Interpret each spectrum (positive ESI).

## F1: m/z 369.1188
++++ (above 60% of base peak): 207.0661 [C11H11O4+]
+++ (25-60%): 175.0396 [C10H7O3+]
++ (5-25%): 119.0489 [C8H7O+]; 147.0438 [C9H7O2+]; 176.0439; 208.0695; 351.1073 [C17H19O8+ (loss of H2O)]; 369.1161 [precursor]
+ (below 5%): 81.0332; 85.0282; 127.0378; 148.0487; 160.0429; 164.0454; 179.0717; 192.0431; 207.0186; 209.0699; 225.0811; 285.0965; 303.0871; 327.0703; 352.1074
Result: Ion formula C17H21O9+; adduct and structure open. Class: Cinnamic acids and derivatives. Estimated probability 1.00. Retention 2.7 min.

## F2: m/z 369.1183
++++ (above 60% of base peak): 207.0663 [C11H11O4+]
+++ (25-60%): 175.0382 [C10H7O3+]
++ (5-25%): 81.0336 [C5H5O+]; 109.0295; 119.0508; 147.0448 [C9H7O2+]; 177.0552 [C10H9O3+]; 351.1096; 367.2040; 369.1155 [precursor]
+ (below 5%): 83.0493; 121.0832; 129.0206; 129.0532; 135.1195; 136.0555; 144.0685; 145.0264; 147.9852; 175.0031; 175.1139; 179.0690; 195.0549; 208.0455; 208.0700; 219.1057; 222.1092; 228.0130; 239.0531; 254.0607; 278.0782; 285.1081; 312.0540; 333.1450; 353.1573; 367.2353
Result: C17H21O9+; most likely C17H20O9 as [M+H]+. No structure assigned. Class: Cinnamic acids and derivatives. Estimated probability 0.91. Retention 3.2 min.

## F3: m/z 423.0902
++++ (above 60% of base peak): 423.0908 [precursor]
++ (5-25%): 379.0992 [C16H20NaO9+ (loss of CO2)]
+ (below 5%): 174.0273; 175.0377 [C8H8NaO3+]; 176.0726; 177.0547; 185.0418 [C6H10NaO5+]; 188.0700; 200.0707; 203.0312 [C9H8NaO4+]; 221.0329; 227.0532 [C8H12NaO6+]; 242.1176; 243.1199; 260.1271; 261.1364; 271.0435 [C9H12NaO8+]; 272.0468; 324.0697; 337.0905 [C14H18NaO8+ (loss of C3H2O3)]; 339.0962; 380.1032; 381.1047
Result: C17H20NaO11+; most likely C17H20O11 as [M+Na]+. No structure assigned. Estimated probability 0.98. Retention 2.4 min.

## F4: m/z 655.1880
++++ (above 60% of base peak): 347.0754 [C17H15O8+]
++ (5-25%): 332.0540 [C16H12O8+•]; 348.0781
+ (below 5%): 85.0289; 127.0353; 129.0564; 135.1183; 137.0612; 145.0508; 147.0642; 149.0996; 175.0396; 177.0524; 187.1161; 202.0582; 205.1181; 207.0659 [C11H11O4+]; 208.0645; 223.1357; 243.1059; 271.0689; 289.0363; 301.0344; 315.0458; 325.1198; 333.0549; 338.0724; 347.0141; 349.0793; 355.1148; 509.1292; 510.1328; 520.1168; 520.2330; 609.3230; 653.2964
Result: Ion formula C29H35O17+; adduct and structure open. Class: Flavonoids. Estimated probability 1.00. Retention 2.7 min.

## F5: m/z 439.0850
++++ (above 60% of base peak): 439.0865 [precursor]
+++ (25-60%): 407.0582 [C16H16NaO11+ (loss of CH4O)]
++ (5-25%): 127.0395 [C6H7O3+]; 159.0072; 289.0544 [C9H14NaO9+]; 321.0613 [C15H13O8+]; 363.0683 [C15H16NaO9+ (loss of C2H4O3)]; 395.0923; 397.1856; 408.0647; 437.2152
+ (below 5%): 85.0268 [C2H6NaO2+]; 93.0738; 105.0166; 107.0885; 109.0308; 109.1019 [C8H13+]; 135.1135; 145.0501 [C6H9O4+]; 159.0294 [C6H7O5+]; 161.0601 [C10H9O2+]; 191.1418; 207.1393; 227.0546 [C10H11O6+]; 229.1547; 271.0426 [C9H12NaO8+]; 278.1350; 287.0414; 290.0608; 297.1089; 337.1652; 354.0918; 364.0739; 398.1855; 409.0695; 423.1643
Result: C17H20NaO12+; most likely C17H20O12 as [M+Na]+. No structure assigned. Estimated probability 0.95. Retention 2.5 min.

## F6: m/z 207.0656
++++ (above 60% of base peak): 175.0396 [C10H7O3+ (loss of CH4O)]; 207.0657 [precursor]
+++ (25-60%): 147.0445 [C9H7O2+ (loss of C2H4O2)]
++ (5-25%): 91.0544 [C7H7+]; 119.0491 [C8H7O+ (loss of C3H4O3)]; 149.0250; 176.0466
+ (below 5%): 79.0560; 84.9591; 103.0518; 107.0464; 109.0643; 118.0401; 118.9084; 120.0538; 121.1005; 129.0346; 132.0218; 133.0265; 134.0318; 135.0445 [C8H7O2+ (loss of C3H4O2)]; 136.0518; 145.0514; 146.0571; 148.0484; 150.0268; 150.0616; 157.0372; 159.0493; 160.0147; 161.0236; 163.0401; 164.0523; 177.0456; 179.0726; 196.0931
Result: Ion formula C11H11O4+; adduct and structure open. Class: Cinnamic acids and derivatives. Estimated probability 1.00. Retention 2.7 min.

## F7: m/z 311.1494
++++ (above 60% of base peak): 121.1012 [C9H13+]
+++ (25-60%): 93.0702 [C7H9+]; 149.0957 [C10H13O+]
++ (5-25%): 79.0539 [C6H7+]; 81.0328 [C5H5O+]; 85.0272; 91.0522; 97.0274; 107.0856 [C8H11+]; 119.0858 [C9H11+]; 122.1042; 131.0849 [C10H11+]; 145.0506 [C6H9O4+]; 167.1067 [C10H15O2+]; 293.1385 [C16H21O5+ (loss of H2O)]; 294.1459; 311.1517 [precursor]
+ (below 5%): 81.0707 [C6H9+]; 87.0442; 95.0866; 99.0472; 111.0441; 116.0600; 121.0648; 123.0799 [C8H11O+]; 125.0597; 127.0419; 133.0544; 133.0797; 135.1148; 137.0586; 139.1124; 161.1351; 231.0957; 250.1787; 293.0781
Result: Ion formula C16H23O6+; adduct and structure open. Estimated probability 1.00. Retention 3.1 min.

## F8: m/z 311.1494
++++ (above 60% of base peak): 121.1016 [C9H13+]; 149.0963 [C10H13O+]
+++ (25-60%): 93.0698 [C7H9+]; 167.1076 [C10H15O2+]; 293.1406; 311.1488 [precursor]
++ (5-25%): 79.0551 [C6H7+]; 81.0345 [C5H5O+]; 85.0273; 91.0557; 97.0283 [C5H5O2+]; 107.0861 [C8H11+]; 109.0269; 119.0859 [C9H11+]; 122.1062; 127.0383 [C6H7O3+]; 139.1134; 150.1005
+ (below 5%): 86.0324; 94.0773; 95.0856 [C7H11+]; 99.0427; 105.0686; 116.0641; 125.0606; 131.0840; 145.0447; 148.0826; 150.0691; 151.1011; 165.0920; 168.1107; 251.1302; 292.0935; 294.1451; 309.1346
Result: Ion formula C16H23O6+; adduct and structure open. Estimated probability 1.00. Retention 3.1 min.

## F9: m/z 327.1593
++++ (above 60% of base peak): 327.1579 [precursor]
+++ (25-60%): 239.0709 [C15H11O3+ (loss of C5H12O)]; 271.0995
++ (5-25%): 107.0842; 133.1007 [C10H13+]; 147.0440 [C9H7O2+]; 161.0968 [C11H13O+]; 165.0585; 171.0797 [C12H11O+]; 175.1124 [C12H15O+]; 179.1065 [C11H15O2+]; 185.0633; 203.1082; 211.0733; 213.0528; 217.0538; 221.1192; 240.0748; 241.0492 [C14H9O4+ (loss of C6H14)]; 253.0860 [C16H13O3+ (loss of C4H10O)]; 255.0650 [C15H11O4+ (loss of C5H12)]; 259.0857; 273.1084; 285.1111; 297.1145
+ (below 5%): 119.0850 [C9H11+]; 161.0592 [C10H9O2+]; 169.0860 [C9H13O3+]; 177.0521; 181.0646 [C13H9O+]; 183.0793; 197.0593 [C13H9O2+]; 225.0907 [C15H13O2+]; 227.0711 [C14H11O3+]; 243.0990; 286.1120
Result: C20H23O4+; most likely C20H22O4 as [M+H]+. No structure assigned. Estimated probability 0.95. Retention 2.6 min.
Possible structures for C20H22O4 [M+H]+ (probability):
Dentatin, C=CC(C)(C)c1c2c(c(OC)c3ccc(=O)oc13)C=CC(C)(C)O2 0.14
C=CC(C)(C)c1c(OC)c2c(c3ccc(=O)oc13)OC(C)(C)C=C2 0.11
not listed 0.75

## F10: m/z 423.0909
++++ (above 60% of base peak): 423.0913 [precursor]
++ (5-25%): 379.1009 [C16H20NaO9+ (loss of CO2)]
+ (below 5%): 174.0272; 175.0379; 176.0743; 188.0696; 227.0517; 242.1190; 243.1237; 260.1320; 261.1327; 271.0436 [C9H12NaO8+]; 337.0898 [C14H18NaO8+ (loss of C3H2O3)]; 380.1046
Result: C17H20NaO11+; most likely C17H20O11 as [M+Na]+. No structure assigned. Estimated probability 0.98. Retention 2.5 min.

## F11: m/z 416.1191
++++ (above 60% of base peak): 136.0393 [C7H6NO2+]; 168.0665 [C8H10NO3+]; 416.1205 [precursor]
+++ (25-60%): 127.0402
++ (5-25%): 81.0332 [C5H5O+]; 85.0296; 93.0703 [C7H9+]; 97.0260; 105.0177 [C3H5O4+]; 109.0283 [C6H5O2+]; 121.1023; 145.0506 [C6H9O4+]; 149.0952; 151.1151; 159.0280 [C6H7O5+]; 167.1060 [C10H15O2+]; 169.0712; 178.0527; 210.0769 [C10H12NO4+]; 231.0501 [C9H11O7+]; 330.1226; 366.0868; 380.1010; 398.1021
+ (below 5%): 81.0685; 99.0428; 125.0605 [C7H9O2+]; 129.0176 [C5H5O4+]; 137.0438; 137.0941; 161.0975; 204.0269; 244.0640; 249.0648; 382.1038; 413.2184
Result: C17H22NO11+; most likely C17H21NO11 as [M+H]+. No structure assigned. Estimated probability 0.97. Retention 2.6 min.

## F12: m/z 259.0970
++++ (above 60% of base peak): 259.0972 [precursor]
+++ (25-60%): 229.0500 [C13H9O4+ (loss of C2H6)]
++ (5-25%): 205.0508; 227.0707 [C14H11O3+ (loss of CH4O)]; 244.0742 [C14H12O4+•]
+ (below 5%): 142.0772; 144.0822; 159.0456; 159.0782; 161.0591; 171.0783; 172.0833; 177.0565; 181.0708; 184.0504; 189.0553 [C11H9O3+ (loss of C4H6O)]; 190.0594; 199.0747 [C13H11O2+ (loss of C2H4O2)]; 201.0551 [C12H9O3+ (loss of C3H6O)]; 202.0614; 202.0874; 203.0334 [C11H7O4+ (loss of C4H8)]; 206.0487; 213.0557 [C13H9O3+ (loss of C2H6O)]; 215.0345; 216.0772; 217.0510; 217.0868 [C13H13O3+ (loss of C2H2O)]; 226.0616; 228.0734; 229.0878; 230.0526; 231.0655; 241.0892; 243.0661 [C14H11O4+ (loss of CH4)]; 245.0737
Result: C15H15O4+; most likely C15H14O4 as [M+H]+. No structure assigned. Estimated probability 0.90. Retention 2.9 min.
Possible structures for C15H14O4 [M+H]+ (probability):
Xanthoxyletin, COc1c2c(cc3oc(=O)ccc13)OC(C)(C)C=C2 0.24
5-Methoxyseselin, COc1cc2c(c3oc(=O)ccc13)C=CC(C)(C)O2 0.07
not listed 0.69

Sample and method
Species: Citrus sinensis
MS platform: maXis 4G
Preparation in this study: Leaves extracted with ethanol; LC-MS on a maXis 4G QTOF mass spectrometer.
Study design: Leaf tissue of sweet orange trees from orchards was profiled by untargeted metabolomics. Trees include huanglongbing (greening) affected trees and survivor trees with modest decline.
Method: maXis 4G LC-MS
Extract: ethanol
Material: leaf
Title: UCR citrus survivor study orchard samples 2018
